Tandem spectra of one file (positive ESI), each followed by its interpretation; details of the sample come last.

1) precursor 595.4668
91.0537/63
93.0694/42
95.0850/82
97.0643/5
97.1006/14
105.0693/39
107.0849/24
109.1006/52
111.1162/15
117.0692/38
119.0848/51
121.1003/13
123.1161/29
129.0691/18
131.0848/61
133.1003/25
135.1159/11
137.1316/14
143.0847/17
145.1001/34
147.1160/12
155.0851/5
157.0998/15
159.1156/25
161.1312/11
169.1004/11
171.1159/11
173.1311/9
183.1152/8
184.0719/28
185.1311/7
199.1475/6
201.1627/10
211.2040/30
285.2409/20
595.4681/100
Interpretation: Formula only (level 4): ion C39H63O4+; adduct uncertain. Retention 2136 s.
Peak formulas, by exact mass: 91.0537 = C7H7+; 93.0694 = C7H9+; 95.0850 = C7H11+; 97.0643 = C6H9O+; 97.1006 = C7H13+; 105.0693 = C8H9+; 107.0849 = C8H11+; 109.1006 = C8H13+; 111.1162 = C8H15+; 117.0692 = C9H9+; 119.0848 = C9H11+; 121.1003 = C9H13+; 123.1161 = C9H15+; 129.0691 = C10H9+; 131.0848 = C10H11+; 133.1003 = C10H13+; 135.1159 = C10H15+; 137.1316 = C10H17+; 143.0847 = C11H11+; 145.1001 = C11H13+; 147.1160 = C11H15+; 155.0851 = C12H11+; 157.0998 = C12H13+; 159.1156 = C12H15+; 161.1312 = C12H17+; 169.1004 = C13H13+; 171.1159 = C13H15+; 173.1311 = C13H17+; 183.1152 = C14H15+; 184.0719 = C9H12O4+•; 185.1311 = C14H17+; 199.1475 = C15H19+; 201.1627 = C15H21+; 211.2040 = C14H27O+; 285.2409 = C17H33O3+; 595.4681 = C39H63O4+ precursor

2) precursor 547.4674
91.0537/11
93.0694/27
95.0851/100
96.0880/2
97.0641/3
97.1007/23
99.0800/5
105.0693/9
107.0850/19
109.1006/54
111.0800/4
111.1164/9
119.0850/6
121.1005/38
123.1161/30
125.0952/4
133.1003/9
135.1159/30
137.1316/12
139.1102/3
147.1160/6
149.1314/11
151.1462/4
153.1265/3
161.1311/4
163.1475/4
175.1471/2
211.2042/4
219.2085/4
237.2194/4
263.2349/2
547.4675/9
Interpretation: Composition C35H63O4+; not identified further. Likely class: Glycerolipids. (p = 0.97). Retention 2174 s.
Peak formulas, by exact mass: 91.0537 = C7H7+; 93.0694 = C7H9+; 95.0851 = C7H11+; 97.1007 = C7H13+; 99.0800 = C6H11O+; 105.0693 = C8H9+; 107.0850 = C8H11+; 109.1006 = C8H13+; 111.0800 = C7H11O+; 111.1164 = C8H15+; 119.0850 = C9H11+; 121.1005 = C9H13+; 123.1161 = C9H15+; 133.1003 = C10H13+; 135.1159 = C10H15+; 137.1316 = C10H17+; 147.1160 = C11H15+; 149.1314 = C11H17+; 163.1475 = C12H19+; 547.4675 = C35H63O4+ precursor

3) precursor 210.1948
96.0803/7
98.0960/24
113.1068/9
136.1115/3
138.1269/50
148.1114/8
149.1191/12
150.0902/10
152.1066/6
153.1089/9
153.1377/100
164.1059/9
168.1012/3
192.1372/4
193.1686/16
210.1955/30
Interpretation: Likely formula C12H23N3 ([M+H]+, ion C12H24N3+). (p = 0.85). Retention 2183 s.
Peak formulas, by exact mass: 96.0803 = C6H10N+; 98.0960 = C6H12N+; 113.1068 = C6H13N2+ (loss of C6H11N); 138.1269 = C9H16N+ (loss of C3H8N2); 149.1191 = C10H15N+•; 153.1377 = C9H17N2+ (loss of C3H7N); 193.1686 = C12H21N2+ (loss of NH3); 210.1955 = C12H24N3+ precursor

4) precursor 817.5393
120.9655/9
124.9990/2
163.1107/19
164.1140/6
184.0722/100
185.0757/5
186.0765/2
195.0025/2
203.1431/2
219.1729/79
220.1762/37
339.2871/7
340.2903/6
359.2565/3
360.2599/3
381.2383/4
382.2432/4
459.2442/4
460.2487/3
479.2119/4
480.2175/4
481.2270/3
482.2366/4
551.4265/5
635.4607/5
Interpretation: Unknown. Retention 2195 s.

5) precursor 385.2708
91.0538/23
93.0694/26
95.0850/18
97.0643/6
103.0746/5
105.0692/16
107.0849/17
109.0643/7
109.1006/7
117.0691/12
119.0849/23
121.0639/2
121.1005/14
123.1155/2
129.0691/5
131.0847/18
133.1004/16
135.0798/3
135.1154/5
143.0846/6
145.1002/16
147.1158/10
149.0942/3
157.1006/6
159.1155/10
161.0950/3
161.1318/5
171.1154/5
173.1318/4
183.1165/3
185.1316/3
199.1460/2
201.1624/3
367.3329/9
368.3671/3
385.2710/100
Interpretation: Composition C25H37O3+; not identified further. (p = 1.00). Retention 2212 s.
Peak formulas, by exact mass: 91.0538 = C7H7+; 93.0694 = C7H9+; 95.0850 = C7H11+; 97.0643 = C6H9O+; 103.0746 = C5H11O2+; 105.0692 = C8H9+; 107.0849 = C8H11+; 109.0643 = C7H9O+; 109.1006 = C8H13+; 117.0691 = C9H9+; 119.0849 = C9H11+; 121.0639 = C8H9O+; 121.1005 = C9H13+; 123.1155 = C9H15+; 129.0691 = C10H9+; 131.0847 = C10H11+; 133.1004 = C10H13+; 135.0798 = C9H11O+; 135.1154 = C10H15+; 143.0846 = C11H11+; 145.1002 = C11H13+; 147.1158 = C11H15+; 157.1006 = C12H13+; 159.1155 = C12H15+; 161.0950 = C11H13O+; 161.1318 = C12H17+; 171.1154 = C13H15+; 173.1318 = C13H17+; 183.1165 = C14H15+; 185.1316 = C14H17+; 201.1624 = C15H21+; 385.2710 = C25H37O3+ precursor

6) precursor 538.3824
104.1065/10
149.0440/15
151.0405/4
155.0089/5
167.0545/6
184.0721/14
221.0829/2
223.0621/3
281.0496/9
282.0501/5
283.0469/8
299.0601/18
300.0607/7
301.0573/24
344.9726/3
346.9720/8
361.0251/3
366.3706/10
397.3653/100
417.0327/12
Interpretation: Composition C27H57NO7P+; not identified further. Likely class: Glycerophospholipids. (p = 1.00). Retention 2214 s.
Peak formulas, by exact mass: 104.1065 = C5H14NO+; 155.0089 = C3H8O5P+; 184.0721 = C5H15NO4P+; 366.3706 = C24H48NO+; 397.3653 = C25H49O3+

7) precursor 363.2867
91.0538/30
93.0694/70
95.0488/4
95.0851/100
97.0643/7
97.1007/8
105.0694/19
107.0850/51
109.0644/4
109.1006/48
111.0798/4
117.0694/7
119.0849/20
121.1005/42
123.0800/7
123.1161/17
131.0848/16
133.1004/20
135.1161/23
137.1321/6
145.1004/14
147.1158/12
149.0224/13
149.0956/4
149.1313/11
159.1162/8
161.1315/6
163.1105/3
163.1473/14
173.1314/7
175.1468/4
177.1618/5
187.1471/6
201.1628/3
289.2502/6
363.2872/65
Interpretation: Lipid MG 20:3 (C23H40O4, [M+H-H2O]+); chains and positions are not fixed. (p = 0.93). Retention 2218 s.
Peak formulas, by exact mass: 91.0538 = C7H7+; 93.0694 = C7H9+; 95.0488 = C6H7O+; 95.0851 = C7H11+; 97.0643 = C6H9O+; 97.1007 = C7H13+; 105.0694 = C8H9+; 107.0850 = C8H11+; 109.1006 = C8H13+; 117.0694 = C9H9+; 119.0849 = C9H11+; 121.1005 = C9H13+; 123.0800 = C8H11O+; 123.1161 = C9H15+; 131.0848 = C10H11+; 133.1004 = C10H13+; 135.1161 = C10H15+; 137.1321 = C10H17+; 145.1004 = C11H13+; 147.1158 = C11H15+; 149.1313 = C11H17+; 159.1162 = C12H15+; 161.1315 = C12H17+; 163.1473 = C12H19+; 173.1314 = C13H17+; 175.1468 = C13H19+; 177.1618 = C13H21+; 187.1471 = C14H19+; 289.2502 = C20H33O+ (loss of C3H6O2); 363.2872 = C23H39O3+ precursor

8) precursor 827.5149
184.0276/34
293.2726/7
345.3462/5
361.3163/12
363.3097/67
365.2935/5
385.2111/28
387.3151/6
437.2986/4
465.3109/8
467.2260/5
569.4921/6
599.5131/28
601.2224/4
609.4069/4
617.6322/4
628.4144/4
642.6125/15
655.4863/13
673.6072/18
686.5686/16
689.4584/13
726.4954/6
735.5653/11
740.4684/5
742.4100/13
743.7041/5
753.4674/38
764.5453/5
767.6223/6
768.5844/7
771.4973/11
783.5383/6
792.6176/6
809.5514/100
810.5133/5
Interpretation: Not annotated. Retention 2225 s.

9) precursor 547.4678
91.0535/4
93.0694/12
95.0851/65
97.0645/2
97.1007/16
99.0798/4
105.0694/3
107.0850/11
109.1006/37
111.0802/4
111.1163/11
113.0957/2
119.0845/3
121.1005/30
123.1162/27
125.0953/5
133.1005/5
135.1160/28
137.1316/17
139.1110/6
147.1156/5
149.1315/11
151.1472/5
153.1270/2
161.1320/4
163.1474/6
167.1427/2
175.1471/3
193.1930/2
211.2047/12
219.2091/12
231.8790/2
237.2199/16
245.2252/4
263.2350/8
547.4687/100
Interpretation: Composition C35H63O4+; not identified further. Likely class: Glycerolipids. (p = 0.97). Retention 2231 s.
Peak formulas, by exact mass: 91.0535 = C7H7+; 93.0694 = C7H9+; 95.0851 = C7H11+; 97.1007 = C7H13+; 99.0798 = C6H11O+; 107.0850 = C8H11+; 109.1006 = C8H13+; 111.0802 = C7H11O+; 111.1163 = C8H15+; 121.1005 = C9H13+; 123.1162 = C9H15+; 125.0953 = C8H13O+; 133.1005 = C10H13+; 135.1160 = C10H15+; 137.1316 = C10H17+; 139.1110 = C9H15O+; 147.1156 = C11H15+; 149.1315 = C11H17+; 151.1472 = C11H19+; 161.1320 = C12H17+; 163.1474 = C12H19+; 175.1471 = C13H19+; 211.2047 = C14H27O+; 219.2091 = C16H27+; 237.2199 = C16H29O+; 245.2252 = C18H29+; 263.2350 = C18H31O+; 547.4687 = C35H63O4+ precursor

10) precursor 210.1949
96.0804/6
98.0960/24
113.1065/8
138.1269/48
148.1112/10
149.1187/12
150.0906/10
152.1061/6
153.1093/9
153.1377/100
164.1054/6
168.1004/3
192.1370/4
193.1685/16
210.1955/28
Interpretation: Likely formula C12H23N3 ([M+H]+, ion C12H24N3+). (p = 0.85). Retention 2249 s.
Peak formulas, by exact mass: 96.0804 = C6H10N+; 98.0960 = C6H12N+; 113.1065 = C6H13N2+ (loss of C6H11N); 138.1269 = C9H16N+ (loss of C3H8N2); 149.1187 = C10H15N+•; 153.1377 = C9H17N2+ (loss of C3H7N); 193.1685 = C12H21N2+ (loss of NH3); 210.1955 = C12H24N3+ precursor

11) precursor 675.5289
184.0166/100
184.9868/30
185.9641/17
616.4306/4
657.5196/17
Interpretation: No annotation. Retention 2254 s.

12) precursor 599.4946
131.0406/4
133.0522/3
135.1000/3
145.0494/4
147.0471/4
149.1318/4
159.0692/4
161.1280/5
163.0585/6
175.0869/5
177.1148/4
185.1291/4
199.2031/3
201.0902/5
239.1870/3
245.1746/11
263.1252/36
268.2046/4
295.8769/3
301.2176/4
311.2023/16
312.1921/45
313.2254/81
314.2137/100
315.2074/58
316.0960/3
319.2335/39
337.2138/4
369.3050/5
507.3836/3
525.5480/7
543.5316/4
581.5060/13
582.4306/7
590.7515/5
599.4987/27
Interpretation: Unknown. Retention 2267 s.

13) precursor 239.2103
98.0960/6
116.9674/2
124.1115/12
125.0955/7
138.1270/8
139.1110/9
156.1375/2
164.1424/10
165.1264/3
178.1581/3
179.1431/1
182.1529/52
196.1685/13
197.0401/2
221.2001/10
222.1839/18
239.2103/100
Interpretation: Likely formula C14H26N2O ([M+H]+, ion C14H27N2O+). (p = 0.72). Retention 2274 s.
Peak formulas, by exact mass: 98.0960 = C6H12N+; 124.1115 = C8H14N+; 125.0955 = C8H13O+; 138.1270 = C9H16N+; 139.1110 = C9H15O+; 164.1424 = C11H18N+ (loss of C3H9NO); 165.1264 = C11H17O+ (loss of C3H10N2); 178.1581 = C12H20N+ (loss of C2H7NO); 182.1529 = C11H20NO+ (loss of C3H7N); 196.1685 = C12H22NO+ (loss of C2H5N); 221.2001 = C14H25N2+ (loss of H2O); 222.1839 = C14H24NO+ (loss of NH3); 239.2103 = C14H27N2O+ precursor

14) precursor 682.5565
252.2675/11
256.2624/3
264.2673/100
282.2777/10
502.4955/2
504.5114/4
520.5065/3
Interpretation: Composition C40H76NO7+; not identified further. (p = 1.00). Retention 2288 s.
Peak formulas, by exact mass: 252.2675 = C17H34N+; 264.2673 = C18H34N+; 282.2777 = C18H36NO+; 504.5114 = C34H66NO+

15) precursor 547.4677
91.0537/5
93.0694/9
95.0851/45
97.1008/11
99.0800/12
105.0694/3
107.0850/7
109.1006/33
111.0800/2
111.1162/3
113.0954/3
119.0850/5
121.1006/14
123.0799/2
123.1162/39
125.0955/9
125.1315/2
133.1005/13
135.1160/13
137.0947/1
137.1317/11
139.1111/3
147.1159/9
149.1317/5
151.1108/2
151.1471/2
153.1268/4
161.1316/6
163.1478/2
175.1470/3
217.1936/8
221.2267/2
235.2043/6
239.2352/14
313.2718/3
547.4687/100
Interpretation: Composition C35H63O4+; not identified further. Likely class: Glycerolipids. (p = 0.93). Retention 2295 s.
Peak formulas, by exact mass: 91.0537 = C7H7+; 93.0694 = C7H9+; 95.0851 = C7H11+; 97.1008 = C7H13+; 99.0800 = C6H11O+; 105.0694 = C8H9+; 107.0850 = C8H11+; 109.1006 = C8H13+; 111.0800 = C7H11O+; 111.1162 = C8H15+; 113.0954 = C7H13O+; 119.0850 = C9H11+; 121.1006 = C9H13+; 123.1162 = C9H15+; 125.0955 = C8H13O+; 133.1005 = C10H13+; 135.1160 = C10H15+; 137.1317 = C10H17+; 139.1111 = C9H15O+; 147.1159 = C11H15+; 149.1317 = C11H17+; 151.1108 = C10H15O+; 151.1471 = C11H19+; 153.1268 = C10H17O+; 161.1316 = C12H17+; 175.1470 = C13H19+; 217.1936 = C16H25+; 235.2043 = C16H27O+; 239.2352 = C16H31O+; 313.2718 = C19H37O3+; 547.4687 = C35H63O4+ precursor

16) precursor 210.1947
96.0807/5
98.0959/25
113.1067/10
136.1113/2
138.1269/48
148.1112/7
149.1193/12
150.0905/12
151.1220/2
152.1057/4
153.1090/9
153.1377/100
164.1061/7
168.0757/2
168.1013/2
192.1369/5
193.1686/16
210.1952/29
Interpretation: Likely formula C12H23N3 ([M+H]+, ion C12H24N3+). (p = 0.85). Retention 2309 s.
Peak formulas, by exact mass: 96.0807 = C6H10N+; 98.0959 = C6H12N+; 113.1067 = C6H13N2+ (loss of C6H11N); 138.1269 = C9H16N+ (loss of C3H8N2); 149.1193 = C10H15N+•; 153.1377 = C9H17N2+ (loss of C3H7N); 193.1686 = C12H21N2+ (loss of NH3); 210.1952 = C12H24N3+ precursor

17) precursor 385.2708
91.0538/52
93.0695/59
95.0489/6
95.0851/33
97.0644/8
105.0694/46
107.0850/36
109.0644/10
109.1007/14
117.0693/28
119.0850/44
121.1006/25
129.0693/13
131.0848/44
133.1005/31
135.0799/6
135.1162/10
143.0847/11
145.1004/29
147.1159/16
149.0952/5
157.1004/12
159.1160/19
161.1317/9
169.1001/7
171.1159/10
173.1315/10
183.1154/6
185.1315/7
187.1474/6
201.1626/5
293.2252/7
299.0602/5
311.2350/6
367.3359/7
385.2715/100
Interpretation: Composition C25H37O3+; not identified further. (p = 1.00). Retention 2312 s.
Peak formulas, by exact mass: 91.0538 = C7H7+; 93.0695 = C7H9+; 95.0489 = C6H7O+; 95.0851 = C7H11+; 97.0644 = C6H9O+; 105.0694 = C8H9+; 107.0850 = C8H11+; 109.0644 = C7H9O+; 109.1007 = C8H13+; 117.0693 = C9H9+; 119.0850 = C9H11+; 121.1006 = C9H13+; 129.0693 = C10H9+; 131.0848 = C10H11+; 133.1005 = C10H13+; 135.0799 = C9H11O+; 135.1162 = C10H15+; 143.0847 = C11H11+; 145.1004 = C11H13+; 147.1159 = C11H15+; 149.0952 = C10H13O+; 157.1004 = C12H13+; 159.1160 = C12H15+; 161.1317 = C12H17+; 169.1001 = C13H13+; 171.1159 = C13H15+; 173.1315 = C13H17+; 183.1154 = C14H15+; 185.1315 = C14H17+; 187.1474 = C14H19+; 201.1626 = C15H21+; 293.2252 = C22H29+ (loss of C3H8O3); 311.2350 = C22H31O+ (loss of C3H6O2); 385.2715 = C25H37O3+ precursor

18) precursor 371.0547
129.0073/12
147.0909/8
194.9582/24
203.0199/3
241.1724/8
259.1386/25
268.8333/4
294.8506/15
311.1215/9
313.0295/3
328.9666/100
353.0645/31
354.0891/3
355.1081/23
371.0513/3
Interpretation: Unassigned. Retention 2318 s.

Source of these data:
Sample origin: Mus musculus
Study design: Lipidomics of mouse lungs during normal postnatal development, comparing post-natal day 7, day 14 and adult animals. Lipid fractions from a modified Folch extraction were analysed by LC-MS/MS.
Preparation in this study: Modified Folch chloroform-methanol-water extraction; lipid layer in methanol; nanoUPLC HSS T3 column, 90 min gradient; Velos Orbitrap, HCD and CID, positive mode.
Strain: C57BL/6J
Method: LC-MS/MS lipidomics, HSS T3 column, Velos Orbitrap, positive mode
Material: lung
Study: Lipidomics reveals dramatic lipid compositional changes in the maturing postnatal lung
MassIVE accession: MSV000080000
